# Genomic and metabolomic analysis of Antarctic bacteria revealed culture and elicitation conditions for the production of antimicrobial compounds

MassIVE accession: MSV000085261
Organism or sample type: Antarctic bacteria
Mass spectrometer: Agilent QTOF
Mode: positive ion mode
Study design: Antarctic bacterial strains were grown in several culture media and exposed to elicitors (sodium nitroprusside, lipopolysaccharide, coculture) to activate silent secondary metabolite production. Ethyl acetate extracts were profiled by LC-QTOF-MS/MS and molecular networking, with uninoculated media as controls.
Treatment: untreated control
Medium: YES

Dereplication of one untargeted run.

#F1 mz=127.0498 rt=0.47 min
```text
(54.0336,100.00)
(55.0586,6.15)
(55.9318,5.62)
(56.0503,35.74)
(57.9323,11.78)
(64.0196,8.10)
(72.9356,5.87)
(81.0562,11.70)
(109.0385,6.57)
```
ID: C5H7N2O2+; most likely C5H6N2O2 as [M+H]+. No structure assigned.
Structure candidates for C5H6N2O2 [M+H]+, most likely first: Thymine, Cc1cnc(O)nc1O, p=39% | 2H-imidazol-4-ylacetic acid, O=C(O)CC1=NCN=C1, p=4% | none of these, p=57%
Peak assignments: 109.0385 = C5H5N2O+ (H2O lost) | 56.0503 = C3H6N+ (C2HNO2 lost) | 54.0336 = C3H4N+ (C2H3NO2 lost)

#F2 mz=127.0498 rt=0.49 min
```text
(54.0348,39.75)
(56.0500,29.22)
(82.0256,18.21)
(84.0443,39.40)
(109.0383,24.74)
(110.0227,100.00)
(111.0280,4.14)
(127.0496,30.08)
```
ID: Level 2: Thymine | C5H6N2O2 | [M+H]+ | c1(=O)[nH]c(=O)[nH]cc1C. (Organoheterocyclic compounds > Diazines).
Peak assignments: 127.0496 = C5H7N2O2+ (precursor) | 110.0227 = C5H4NO2+ (NH3 lost) | 109.0383 = C5H5N2O+ (H2O lost) | 84.0443 = C4H6NO+ (HNCO lost) | 56.0500 = C3H6N+ (C2HNO2 lost) | 54.0348 = C3H4N+ (C2H3NO2 lost)

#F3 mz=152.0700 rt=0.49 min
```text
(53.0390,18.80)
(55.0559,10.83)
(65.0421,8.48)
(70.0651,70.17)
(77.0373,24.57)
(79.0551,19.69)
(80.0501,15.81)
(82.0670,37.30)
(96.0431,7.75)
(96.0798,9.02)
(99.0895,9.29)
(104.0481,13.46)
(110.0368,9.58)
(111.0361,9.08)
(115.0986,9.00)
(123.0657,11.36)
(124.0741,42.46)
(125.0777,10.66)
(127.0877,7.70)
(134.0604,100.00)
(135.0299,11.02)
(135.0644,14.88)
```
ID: Composition C8H10NO2+; not identified further.
Structure candidates for C8H11NO3 [M+H-H2O]+, most likely first: pyridoxine, Cc1ncc(CO)c(CO)c1O, p=26% | none of these, p=74%
Peak assignments: 134.0604 = C8H8NO+ (H2O lost) | 124.0741 = C7H10NO+ (CO lost) | 104.0481 = C7H6N+ (CH4O2 lost) | 96.0798 = C6H10N+ (C2O2 lost) | 96.0431 = C5H6NO+ (C3H4O lost) | 80.0501 = C5H6N+ (C3H4O2 lost) | 79.0551 = C6H7+ (C2H3NO2 lost) | 77.0373 = C6H5+ (C2H5NO2 lost) | 70.0651 = C4H8N+ (C4H2O2 lost) | 53.0390 = C4H5+ (C4H5NO2 lost)

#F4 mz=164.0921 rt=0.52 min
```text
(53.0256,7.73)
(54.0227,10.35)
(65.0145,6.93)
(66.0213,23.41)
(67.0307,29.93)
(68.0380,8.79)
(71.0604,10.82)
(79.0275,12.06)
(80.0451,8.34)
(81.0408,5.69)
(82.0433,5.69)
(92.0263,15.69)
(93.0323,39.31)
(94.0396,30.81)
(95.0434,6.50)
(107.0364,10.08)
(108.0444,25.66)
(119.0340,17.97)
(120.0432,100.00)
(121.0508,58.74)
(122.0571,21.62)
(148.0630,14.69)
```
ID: 6-dimethylaminopurine, C7H9N5, [M+H]+, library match (level 2). SMILES CN(C)c1ncnc2[nH]cnc12. (Imidazopyrimidines).
Peak assignments: 121.0508 = C5H5N4+ (C2H5N lost) | 119.0340 = C5H3N4+ (C2H7N lost) | 107.0364 = C4H3N4+ (C3H7N lost) | 94.0396 = C4H4N3+ (C3H6N2 lost) | 79.0275 = C4H3N2+ (C3H7N3 lost) | 71.0604 = C3H7N2+ (C4H3N3 lost) | 65.0145 = C3HN2+ (C4H9N3 lost)

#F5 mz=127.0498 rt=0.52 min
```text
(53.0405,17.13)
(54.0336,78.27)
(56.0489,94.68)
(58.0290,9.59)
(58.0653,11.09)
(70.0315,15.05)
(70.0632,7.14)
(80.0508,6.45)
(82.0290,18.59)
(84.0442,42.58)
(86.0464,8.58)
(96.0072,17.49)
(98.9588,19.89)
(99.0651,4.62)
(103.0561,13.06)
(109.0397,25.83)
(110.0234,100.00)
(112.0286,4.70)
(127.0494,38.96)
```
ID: Formula C5H6N2O2, ion [M+H]+. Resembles Thymine (Cc1c[nH]c(=O)[nH]c1=O) but not peak for peak; possibly an isomer. Class: Organoheterocyclic compounds / Diazines.
Peak assignments: 127.0494 = C5H7N2O2+ (precursor) | 110.0234 = C5H4NO2+ (NH3 lost) | 109.0397 = C5H5N2O+ (H2O lost) | 84.0442 = C4H6NO+ (HNCO lost) | 82.0290 = C4H4NO+ (CH3NO lost) | 56.0489 = C3H6N+ (C2HNO2 lost) | 54.0336 = C3H4N+ (C2H3NO2 lost)

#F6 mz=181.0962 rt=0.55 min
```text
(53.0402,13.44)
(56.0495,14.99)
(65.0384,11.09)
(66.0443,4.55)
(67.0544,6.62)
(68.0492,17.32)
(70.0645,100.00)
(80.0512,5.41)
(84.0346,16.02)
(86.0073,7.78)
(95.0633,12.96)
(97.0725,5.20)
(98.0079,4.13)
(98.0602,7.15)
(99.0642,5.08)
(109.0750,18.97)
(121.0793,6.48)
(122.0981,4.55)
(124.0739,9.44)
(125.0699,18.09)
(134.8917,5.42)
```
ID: Composition C9H13N2O2+; not identified further.
Peak assignments: 125.0699 = C6H9N2O+ (C3H4O lost) | 124.0739 = C7H10NO+ (C2H3NO lost) | 109.0750 = C6H9N2+ (C3H4O2 lost) | 98.0602 = C5H8NO+ (C4H5NO lost) | 70.0645 = C4H8N+ | 68.0492 = C4H6N+ | 67.0544 = C5H7+ | 65.0384 = C5H5+ | 56.0495 = C3H6N+

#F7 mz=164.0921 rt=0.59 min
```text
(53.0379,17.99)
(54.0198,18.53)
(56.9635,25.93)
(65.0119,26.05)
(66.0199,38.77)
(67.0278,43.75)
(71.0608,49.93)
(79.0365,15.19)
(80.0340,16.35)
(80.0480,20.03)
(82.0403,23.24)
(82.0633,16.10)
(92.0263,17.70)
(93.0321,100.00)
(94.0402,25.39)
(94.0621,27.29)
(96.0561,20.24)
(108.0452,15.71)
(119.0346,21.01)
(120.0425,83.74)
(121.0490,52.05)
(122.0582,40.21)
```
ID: C7H9N5, [M+H]+: 6-dimethylaminopurine or an isomer (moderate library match). CN(C)c1ncnc2[nH]cnc12. (Organoheterocyclic compounds / Imidazopyrimidines).
Peak assignments: 121.0490 = C5H5N4+ (C2H5N lost) | 119.0346 = C5H3N4+ (C2H7N lost) | 96.0561 = C4H6N3+ (C3H4N2 lost) | 94.0402 = C4H4N3+ (C3H6N2 lost) | 82.0403 = C3H4N3+ (C4H6N2 lost) | 71.0608 = C3H7N2+ (C4H3N3 lost) | 67.0278 = C3H3N2+ (C4H7N3 lost) | 65.0119 = C3HN2+ (C4H9N3 lost)

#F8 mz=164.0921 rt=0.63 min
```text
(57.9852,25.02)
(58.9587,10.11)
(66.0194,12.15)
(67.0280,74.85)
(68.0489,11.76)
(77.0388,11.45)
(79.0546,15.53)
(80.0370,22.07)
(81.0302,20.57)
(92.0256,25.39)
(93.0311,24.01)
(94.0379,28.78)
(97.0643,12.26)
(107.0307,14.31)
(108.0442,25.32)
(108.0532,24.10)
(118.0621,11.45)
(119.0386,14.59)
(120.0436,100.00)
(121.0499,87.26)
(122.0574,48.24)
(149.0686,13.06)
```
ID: Tentative: 6-dimethylaminopurine (C7H9N5, [M+H]+), CN(C)c1ncnc2[nH]cnc12, or a close isomer. Class: Imidazopyrimidines.
Peak assignments: 121.0499 = C5H5N4+ (C2H5N lost) | 92.0256 = C4H2N3+ (C3H8N2 lost) | 67.0280 = C3H3N2+ (C4H7N3 lost)

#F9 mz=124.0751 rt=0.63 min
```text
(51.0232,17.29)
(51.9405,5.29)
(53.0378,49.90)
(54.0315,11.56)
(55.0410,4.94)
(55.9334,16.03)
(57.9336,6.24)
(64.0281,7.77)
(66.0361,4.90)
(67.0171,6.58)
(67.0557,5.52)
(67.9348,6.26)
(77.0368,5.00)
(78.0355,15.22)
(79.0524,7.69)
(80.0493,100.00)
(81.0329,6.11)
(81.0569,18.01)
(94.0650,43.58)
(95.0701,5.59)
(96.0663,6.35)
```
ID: C7H10NO+; most likely C7H9NO as [M+H]+. No structure assigned.
Peak assignments: 94.0650 = C6H8N+ (CH2O lost) | 81.0329 = C5H5O+ (C2H5N lost) | 80.0493 = C5H6N+ (C2H4O lost) | 79.0524 = C6H7+ (CH3NO lost) | 77.0368 = C6H5+ (CH5NO lost) | 67.0171 = C4H3O+ (C3H7N lost) | 53.0378 = C4H5+ (C3H5NO lost) | 51.0232 = C4H3+ (C3H7NO lost)

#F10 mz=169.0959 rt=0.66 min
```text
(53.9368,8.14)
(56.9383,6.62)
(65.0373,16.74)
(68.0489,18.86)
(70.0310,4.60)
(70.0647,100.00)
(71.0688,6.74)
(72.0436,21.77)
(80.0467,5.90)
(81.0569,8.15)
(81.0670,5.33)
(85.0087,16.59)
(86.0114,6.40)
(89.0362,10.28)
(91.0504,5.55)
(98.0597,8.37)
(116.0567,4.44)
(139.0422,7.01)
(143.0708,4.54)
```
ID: C8H13N2O2+; most likely C8H12N2O2 as [M+H]+. No structure assigned.
Peak assignments: 98.0597 = C5H8NO+ (C3H5NO lost) | 91.0504 = C2H7N2O2+ (C6H6 lost) | 72.0436 = C3H6NO+ (C5H7NO lost) | 70.0647 = C4H8N+ (C4H5NO2 lost) | 68.0489 = C4H6N+ | 65.0373 = C5H5+

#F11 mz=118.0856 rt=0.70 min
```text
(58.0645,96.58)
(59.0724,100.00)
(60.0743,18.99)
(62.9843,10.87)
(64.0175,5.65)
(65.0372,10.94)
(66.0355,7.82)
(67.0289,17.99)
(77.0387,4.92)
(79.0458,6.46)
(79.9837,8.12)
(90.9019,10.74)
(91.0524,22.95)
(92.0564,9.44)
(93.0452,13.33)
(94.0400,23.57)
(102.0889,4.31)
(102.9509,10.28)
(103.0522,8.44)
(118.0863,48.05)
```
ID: Composition C5H12NO2+; not identified further. Likely class: Carboxylic acids and derivatives.
Peak assignments: 118.0863 = C5H12NO2+ (precursor) | 65.0372 = C5H5+ (2 H2O + NH3 lost) | 58.0645 = C3H8N+ (C2H4O2 lost)

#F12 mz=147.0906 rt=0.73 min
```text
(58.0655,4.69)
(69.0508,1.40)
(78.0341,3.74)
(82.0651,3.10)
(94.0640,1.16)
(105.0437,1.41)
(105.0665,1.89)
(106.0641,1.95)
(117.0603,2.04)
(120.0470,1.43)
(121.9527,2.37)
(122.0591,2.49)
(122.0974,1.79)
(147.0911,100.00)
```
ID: Composition C9H11N2+; not identified further.
Peak assignments: 147.0911 = C9H11N2+ (precursor) | 106.0641 = C7H8N+ (C2H3N lost) | 105.0437 = C6H5N2+ (C3H6 lost) | 94.0640 = C6H8N+ (C3H3N lost) | 82.0651 = C5H8N+ (C4H3N lost) | 78.0341 = C5H4N+ (C4H7N lost) | 58.0655 = C3H8N+ (C6H3N lost)
